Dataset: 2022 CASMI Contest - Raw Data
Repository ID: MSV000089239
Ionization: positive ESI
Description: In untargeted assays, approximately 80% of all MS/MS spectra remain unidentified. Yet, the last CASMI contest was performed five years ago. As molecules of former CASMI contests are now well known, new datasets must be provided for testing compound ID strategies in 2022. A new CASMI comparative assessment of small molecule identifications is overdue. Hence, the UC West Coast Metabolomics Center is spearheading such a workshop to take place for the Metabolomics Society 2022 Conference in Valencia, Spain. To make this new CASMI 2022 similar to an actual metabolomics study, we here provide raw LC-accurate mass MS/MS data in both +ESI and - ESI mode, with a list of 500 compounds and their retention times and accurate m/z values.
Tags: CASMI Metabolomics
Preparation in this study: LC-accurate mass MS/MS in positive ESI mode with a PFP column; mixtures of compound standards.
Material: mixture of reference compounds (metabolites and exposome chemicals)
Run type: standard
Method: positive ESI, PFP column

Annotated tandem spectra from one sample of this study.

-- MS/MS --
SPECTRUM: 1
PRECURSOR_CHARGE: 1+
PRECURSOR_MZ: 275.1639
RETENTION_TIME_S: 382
(69.0334,3) "C4H5O+";
(125.0232,45) "C6H5O3+";
(135.1165,14) "C10H15+";
(137.0592,3) "C8H9O2+";
(141.0541,10) "C7H9O3+";
(153.0546,4) "C8H9O3+";
(165.0541,15) "C9H9O3+";
(179.0697,4) "C10H11O3+ (loss of C7H12)";
(207.1020,4) "C12H15O3+ (loss of C5H8)";
(219.1373,4) "C14H19O2+ (loss of C3H4O)";
(275.1637,100) "C17H23O3+ (precursor)"
Call: The ion is C17H23O3+.

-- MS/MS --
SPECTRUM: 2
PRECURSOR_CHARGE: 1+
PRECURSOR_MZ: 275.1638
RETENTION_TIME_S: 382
(69.0337,11) "C4H5O+";
(79.0544,5) "C6H7+";
(81.0697,5) "C6H9+";
(83.0127,9) "C4H3O2+";
(93.0697,12) "C7H9+";
(95.0856,9) "C7H11+";
(107.0861,7) "C8H11+";
(125.0233,100) "C6H5O3+";
(133.1014,5) "C10H13+";
(135.1171,29) "C10H15+";
(141.0550,8) "C7H9O3+";
(153.0549,20) "C8H9O3+";
(165.0547,30) "C9H9O3+";
(275.1641,40) "C17H23O3+ (precursor)"
Call: The ion is C17H23O3+.

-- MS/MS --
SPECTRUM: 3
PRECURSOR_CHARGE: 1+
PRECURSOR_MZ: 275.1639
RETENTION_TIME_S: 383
(93.0695,2) "C7H9+";
(107.0855,3) "C8H11+";
(125.0233,33) "C6H5O3+";
(135.1165,14) "C10H15+";
(141.0545,9) "C7H9O3+";
(153.0548,3) "C8H9O3+";
(165.0540,7) "C9H9O3+";
(177.0534,2);
(207.1016,7) "C12H15O3+ (loss of C5H8)";
(219.1373,2) "C14H19O2+ (loss of C3H4O)";
(275.1641,100) "C17H23O3+ (precursor)"
Call: The ion is C17H23O3+.

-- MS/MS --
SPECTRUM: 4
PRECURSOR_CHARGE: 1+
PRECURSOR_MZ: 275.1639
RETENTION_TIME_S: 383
(69.0700,9) "C5H9+";
(81.0702,11) "C6H9+";
(83.0130,8) "C4H3O2+";
(93.0698,14) "C7H9+";
(107.0858,11) "C8H11+";
(125.0234,100) "C6H5O3+";
(135.1168,40) "C10H15+";
(137.0592,9) "C8H9O2+";
(141.0548,14) "C7H9O3+";
(153.0546,10) "C8H9O3+";
(165.0547,49) "C9H9O3+";
(207.1012,15) "C12H15O3+ (loss of C5H8)";
(221.0863,12);
(275.1646,59) "C17H23O3+ (precursor)"
Call: The ion is C17H23O3+.

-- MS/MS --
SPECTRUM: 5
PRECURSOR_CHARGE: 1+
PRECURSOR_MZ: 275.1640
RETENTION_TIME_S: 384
(107.0852,2) "C8H11+";
(125.0233,30) "C6H5O3+";
(135.1167,12) "C10H15+";
(141.0546,4) "C7H9O3+";
(153.0545,3) "C8H9O3+";
(165.0549,9) "C9H9O3+";
(173.1340,3);
(187.1475,2) "C14H19+ (loss of C3H4O3)";
(191.1432,3) "C13H19O+ (loss of C4H4O2)";
(193.0852,2) "C11H13O3+ (loss of C6H10)";
(207.1015,3) "C12H15O3+ (loss of C5H8)";
(219.1381,3) "C14H19O2+ (loss of C3H4O)";
(251.8777,2);
(275.1639,100) "C17H23O3+ (precursor)"
Call: The ion is C17H23O3+.

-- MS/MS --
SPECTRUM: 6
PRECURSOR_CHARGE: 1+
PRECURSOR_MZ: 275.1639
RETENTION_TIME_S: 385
(107.0851,3) "C8H11+";
(125.0234,34) "C6H5O3+";
(135.1169,13) "C10H15+";
(141.0547,5) "C7H9O3+";
(153.0554,3) "C8H9O3+";
(165.0549,12) "C9H9O3+";
(172.0358,3);
(219.1387,2) "C14H19O2+ (loss of C3H4O)";
(275.1640,100) "C17H23O3+ (precursor)"
Call: The ion is C17H23O3+.

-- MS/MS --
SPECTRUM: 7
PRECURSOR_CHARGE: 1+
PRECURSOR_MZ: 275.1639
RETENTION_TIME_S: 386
(72.0102,2);
(125.0233,27) "C6H5O3+";
(129.8509,2);
(135.1166,9) "C10H15+";
(138.9339,2);
(141.0544,4) "C7H9O3+";
(149.1317,4) "C11H17+";
(153.0544,3) "C8H9O3+";
(165.0543,11) "C9H9O3+";
(179.0701,2) "C10H11O3+ (loss of C7H12)";
(181.0859,3) "C10H13O3+ (loss of C7H10)";
(207.1007,3) "C12H15O3+ (loss of C5H8)";
(214.9050,2);
(275.1641,100) "C17H23O3+ (precursor)"
Call: The ion is C17H23O3+.
Chance of each structure: Cc1c(O)cc(C2C(C)C=CC3CCCCC32)oc1=O as [M+H]+, p=0.43; CC=CC=CCCCCC=Cc1cc(O)c(C)c(=O)o1 as [M+H]+, p=0.07; CC=CC=CCCCCC=Cc1cc(OC)cc(=O)o1 as [M+H]+ (in silico), p=0.05; Sclerketide D, CC(=CC(C)C(C)O)CCC(O)Cc1cc(O)c(C)c(=O)o1 as [M+H-2H2O]+, p=0.04; other, p=0.41

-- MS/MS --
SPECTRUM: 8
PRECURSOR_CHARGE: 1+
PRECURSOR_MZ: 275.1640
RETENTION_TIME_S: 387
(125.0231,31) "C6H5O3+";
(135.1172,10) "C10H15+";
(141.0549,6) "C7H9O3+";
(153.0546,3) "C8H9O3+";
(153.8246,3);
(163.0755,3) "C10H11O2+";
(165.0551,14) "C9H9O3+";
(193.0865,3) "C11H13O3+ (loss of C6H10)";
(207.1024,4) "C12H15O3+ (loss of C5H8)";
(219.1370,4) "C14H19O2+ (loss of C3H4O)";
(275.1638,100) "C17H23O3+ (precursor)"
Call: The ion is C17H23O3+.
Chance of each structure: Cc1c(O)cc(C2C(C)C=CC3CCCCC32)oc1=O as [M+H]+, p=0.43; CC=CC=CCCCCC=Cc1cc(O)c(C)c(=O)o1 as [M+H]+, p=0.07; CC=CC=CCCCCC=Cc1cc(OC)cc(=O)o1 as [M+H]+ (in silico), p=0.05; Sclerketide D, CC(=CC(C)C(C)O)CCC(O)Cc1cc(O)c(C)c(=O)o1 as [M+H-2H2O]+, p=0.04; other, p=0.41

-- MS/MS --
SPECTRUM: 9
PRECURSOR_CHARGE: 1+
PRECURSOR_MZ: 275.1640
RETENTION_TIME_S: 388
(107.0542,2);
(125.0232,36) "C6H5O3+";
(135.1167,10) "C10H15+";
(141.0547,5) "C7H9O3+";
(143.8133,2);
(153.0546,5) "C8H9O3+";
(165.0547,12) "C9H9O3+";
(203.9520,2);
(205.0867,2) "C12H13O3+ (loss of C5H10)";
(207.1028,4);
(219.1385,4) "C14H19O2+ (loss of C3H4O)";
(222.0256,2);
(247.8573,2);
(275.1638,100) "C17H23O3+ (precursor)"
Call: The ion is C17H23O3+.
Chance of each structure: Cc1c(O)cc(C2C(C)C=CC3CCCCC32)oc1=O as [M+H]+, p=0.43; CC=CC=CCCCCC=Cc1cc(O)c(C)c(=O)o1 as [M+H]+, p=0.07; CC=CC=CCCCCC=Cc1cc(OC)cc(=O)o1 as [M+H]+ (in silico), p=0.05; Sclerketide D, CC(=CC(C)C(C)O)CCC(O)Cc1cc(O)c(C)c(=O)o1 as [M+H-2H2O]+, p=0.04; other, p=0.41

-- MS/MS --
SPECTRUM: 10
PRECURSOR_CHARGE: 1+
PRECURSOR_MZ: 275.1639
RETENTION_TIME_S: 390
(69.0334,7) "C4H5O+";
(81.0698,10) "C6H9+";
(93.0698,8) "C7H9+";
(107.0849,7) "C8H11+";
(125.0231,100) "C6H5O3+";
(135.1165,28) "C10H15+";
(137.0597,6) "C8H9O2+";
(141.0543,11) "C7H9O3+";
(145.1002,7) "C11H13+";
(153.0546,8) "C8H9O3+";
(165.0547,40) "C9H9O3+";
(207.1011,8) "C12H15O3+ (loss of C5H8)";
(221.0948,10);
(275.1643,49) "C17H23O3+ (precursor)"
Call: The ion is C17H23O3+.

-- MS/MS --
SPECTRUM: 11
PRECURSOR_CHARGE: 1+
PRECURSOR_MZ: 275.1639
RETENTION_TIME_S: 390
(59.8890,2);
(66.9928,3);
(67.0545,3) "C5H7+";
(125.0233,28) "C6H5O3+";
(135.1163,12) "C10H15+";
(141.0543,5) "C7H9O3+";
(149.1322,3) "C11H17+";
(153.0543,5) "C8H9O3+";
(165.0543,14) "C9H9O3+";
(207.1007,6) "C12H15O3+ (loss of C5H8)";
(275.1639,100) "C17H23O3+ (precursor)"
Call: The ion is C17H23O3+.

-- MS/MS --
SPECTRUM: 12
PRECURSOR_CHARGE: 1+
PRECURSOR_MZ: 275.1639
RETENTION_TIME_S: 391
(125.0232,31) "C6H5O3+";
(135.1167,15) "C10H15+";
(137.0593,3) "C8H9O2+";
(141.0543,12) "C7H9O3+";
(153.0545,3) "C8H9O3+";
(165.0540,11) "C9H9O3+";
(181.0857,4) "C10H13O3+ (loss of C7H10)";
(207.1014,4) "C12H15O3+ (loss of C5H8)";
(219.1369,4) "C14H19O2+ (loss of C3H4O)";
(275.1638,100) "C17H23O3+ (precursor)"
Call: The ion is C17H23O3+.
Chance of each structure: Cc1c(O)cc(C2C(C)C=CC3CCCCC32)oc1=O as [M+H]+, p=0.43; CC=CC=CCCCCC=Cc1cc(O)c(C)c(=O)o1 as [M+H]+, p=0.07; CC=CC=CCCCCC=Cc1cc(OC)cc(=O)o1 as [M+H]+ (in silico), p=0.05; Sclerketide D, CC(=CC(C)C(C)O)CCC(O)Cc1cc(O)c(C)c(=O)o1 as [M+H-2H2O]+, p=0.04; other, p=0.41

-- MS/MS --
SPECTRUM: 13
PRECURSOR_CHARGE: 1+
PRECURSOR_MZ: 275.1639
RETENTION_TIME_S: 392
(105.9575,3);
(125.0232,28) "C6H5O3+";
(125.9091,3);
(135.1167,16) "C10H15+";
(141.0544,6) "C7H9O3+";
(153.0555,3) "C8H9O3+";
(159.1174,3) "C12H15+";
(165.0550,6) "C9H9O3+";
(234.0762,3);
(275.1637,100) "C17H23O3+ (precursor)"
Call: The ion is C17H23O3+.
Chance of each structure: Cc1c(O)cc(C2C(C)C=CC3CCCCC32)oc1=O as [M+H]+, p=0.43; CC=CC=CCCCCC=Cc1cc(O)c(C)c(=O)o1 as [M+H]+, p=0.07; CC=CC=CCCCCC=Cc1cc(OC)cc(=O)o1 as [M+H]+ (in silico), p=0.05; Sclerketide D, CC(=CC(C)C(C)O)CCC(O)Cc1cc(O)c(C)c(=O)o1 as [M+H-2H2O]+, p=0.04; other, p=0.41

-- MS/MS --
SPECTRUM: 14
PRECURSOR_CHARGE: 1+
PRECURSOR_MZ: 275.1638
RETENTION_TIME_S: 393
(73.9050,2);
(125.0235,34) "C6H5O3+";
(135.1166,10) "C10H15+";
(137.0592,4) "C8H9O2+";
(141.0543,6) "C7H9O3+";
(153.0542,11) "C8H9O3+";
(165.0541,6) "C9H9O3+";
(207.1016,4) "C12H15O3+ (loss of C5H8)";
(219.1386,4) "C14H19O2+ (loss of C3H4O)";
(275.1640,100) "C17H23O3+ (precursor)"
Call: The ion is C17H23O3+.

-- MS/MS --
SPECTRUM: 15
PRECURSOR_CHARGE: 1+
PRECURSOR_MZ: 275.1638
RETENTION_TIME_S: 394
(125.0233,36) "C6H5O3+";
(135.1167,12) "C10H15+";
(137.0599,4) "C8H9O2+";
(141.0549,5) "C7H9O3+";
(149.1329,5) "C11H17+";
(149.1465,3);
(165.0547,12) "C9H9O3+";
(275.1640,100) "C17H23O3+ (precursor)"
Call: The ion is C17H23O3+.

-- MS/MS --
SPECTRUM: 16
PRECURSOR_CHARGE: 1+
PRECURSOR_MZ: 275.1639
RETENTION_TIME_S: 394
(69.0336,9) "C4H5O+";
(83.0127,10) "C4H3O2+";
(88.0759,11);
(93.0699,23) "C7H9+";
(107.0854,8) "C8H11+";
(109.0282,13) "C6H5O2+";
(125.0231,100) "C6H5O3+";
(133.1001,8);
(135.1163,29) "C10H15+";
(153.0548,9) "C8H9O3+";
(165.0537,47) "C9H9O3+";
(179.0703,9) "C10H11O3+ (loss of C7H12)";
(207.1014,25) "C12H15O3+ (loss of C5H8)";
(275.1647,46) "C17H23O3+ (precursor)"
Call: The ion is C17H23O3+.
Chance of each structure: Cc1c(O)cc(C2C(C)C=CC3CCCCC32)oc1=O as [M+H]+, p=0.43; CC=CC=CCCCCC=Cc1cc(O)c(C)c(=O)o1 as [M+H]+, p=0.07; CC=CC=CCCCCC=Cc1cc(OC)cc(=O)o1 as [M+H]+ (in silico), p=0.05; Sclerketide D, CC(=CC(C)C(C)O)CCC(O)Cc1cc(O)c(C)c(=O)o1 as [M+H-2H2O]+, p=0.04; other, p=0.41

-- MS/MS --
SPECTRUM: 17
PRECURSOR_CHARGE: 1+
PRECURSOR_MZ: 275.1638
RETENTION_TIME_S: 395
(93.0036,2);
(125.0235,18) "C6H5O3+";
(135.1164,9) "C10H15+";
(141.0544,4) "C7H9O3+";
(141.1392,2);
(153.0552,3) "C8H9O3+";
(165.0541,3) "C9H9O3+";
(257.2688,3);
(275.1638,100) "C17H23O3+ (precursor)"
Call: The ion is C17H23O3+.
Chance of each structure: Cc1c(O)cc(C2C(C)C=CC3CCCCC32)oc1=O as [M+H]+, p=0.43; CC=CC=CCCCCC=Cc1cc(O)c(C)c(=O)o1 as [M+H]+, p=0.07; CC=CC=CCCCCC=Cc1cc(OC)cc(=O)o1 as [M+H]+ (in silico), p=0.05; Sclerketide D, CC(=CC(C)C(C)O)CCC(O)Cc1cc(O)c(C)c(=O)o1 as [M+H-2H2O]+, p=0.04; other, p=0.41

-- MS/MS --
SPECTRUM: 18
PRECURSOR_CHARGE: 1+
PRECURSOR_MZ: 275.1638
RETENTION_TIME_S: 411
(112.9238,4);
(125.0235,18) "C6H5O3+";
(135.1166,6) "C10H15+";
(275.1641,100) "C17H23O3+ (precursor)"
Call: The ion is C17H23O3+.
